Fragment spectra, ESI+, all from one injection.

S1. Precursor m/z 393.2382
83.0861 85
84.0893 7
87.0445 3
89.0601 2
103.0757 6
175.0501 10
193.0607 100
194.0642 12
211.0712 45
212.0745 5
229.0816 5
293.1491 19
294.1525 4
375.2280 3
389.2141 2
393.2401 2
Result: Ion C21H33N2O5+; neutral C21H32N2O5, RDBE 7; structure open. tR 4.2 min.
Peaks:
- 83.0861 = C6H11+
- 103.0757 = C5H11O2+
- 175.0501 = C9H7N2O2+
- 193.0607 = C9H9N2O3+
- 211.0712 = C9H11N2O4+
- 229.0816 = C9H13N2O5+
- 293.1491 = C15H21N2O4+
- 393.2401 = C21H33N2O5+ precursor

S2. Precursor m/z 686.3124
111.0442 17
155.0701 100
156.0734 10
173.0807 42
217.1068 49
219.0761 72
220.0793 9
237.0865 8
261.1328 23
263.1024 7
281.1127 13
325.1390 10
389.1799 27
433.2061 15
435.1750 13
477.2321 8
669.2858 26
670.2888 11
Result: The ion is best explained as C36H41FN7O6+. tR 4.8 min.
Peaks:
- 111.0442 = C6H7O2+
- 219.0761 = C11H11N2O3+
- 263.1024 = C13H15N2O4+
- 669.2858 = C36H38FN6O6+ loss of NH3

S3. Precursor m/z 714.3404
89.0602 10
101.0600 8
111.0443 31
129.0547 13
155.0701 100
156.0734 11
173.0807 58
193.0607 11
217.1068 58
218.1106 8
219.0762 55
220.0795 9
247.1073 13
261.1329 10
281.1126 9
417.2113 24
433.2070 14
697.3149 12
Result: Level 4: C38H44FN7O6 | [M+H]+. tR 5.2 min.
Peaks:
- 101.0600 = C5H9O2+
- 111.0443 = C6H7O2+
- 129.0547 = C6H9O3+
- 193.0607 = C9H9N2O3+
- 219.0762 = C11H11N2O3+
- 247.1073 = C13H15N2O3+
- 697.3149 = C38H42FN6O6+ loss of NH3

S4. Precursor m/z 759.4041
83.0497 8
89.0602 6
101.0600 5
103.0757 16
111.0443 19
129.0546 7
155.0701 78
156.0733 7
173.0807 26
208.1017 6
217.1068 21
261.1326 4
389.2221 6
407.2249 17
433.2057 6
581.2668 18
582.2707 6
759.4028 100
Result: Formula C34H59N6O11P ([M+H]+), rings plus double bonds: 9. No structure assigned. tR 6.1 min.
Peaks:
- 83.0497 = C5H7O+
- 89.0602 = C4H9O2+
- 101.0600 = C5H9O2+
- 103.0757 = C5H11O2+
- 111.0443 = C6H7O2+
- 129.0546 = C6H9O3+
- 759.4028 = C34H60N6O11P+ precursor

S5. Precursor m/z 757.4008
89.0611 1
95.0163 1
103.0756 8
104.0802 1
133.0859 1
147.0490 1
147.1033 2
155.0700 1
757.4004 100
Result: Ion C41H51F2N8O4+; neutral C41H50F2N8O4, RDBE 20; structure open. tR 7.6 min.
Peaks:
- 103.0756 = C5H11O2+
- 147.0490 = C4H5F2N4+
- 757.4004 = C41H51F2N8O4+ precursor

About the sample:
Source: Homo sapiens
Mass spectrometer: Q Exactive
Study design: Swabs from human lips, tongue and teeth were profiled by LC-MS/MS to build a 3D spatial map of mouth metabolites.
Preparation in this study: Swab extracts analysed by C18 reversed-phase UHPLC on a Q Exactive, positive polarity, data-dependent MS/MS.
Method: C18 RP-UHPLC, Q Exactive, positive mode
Material: mouth swab
Data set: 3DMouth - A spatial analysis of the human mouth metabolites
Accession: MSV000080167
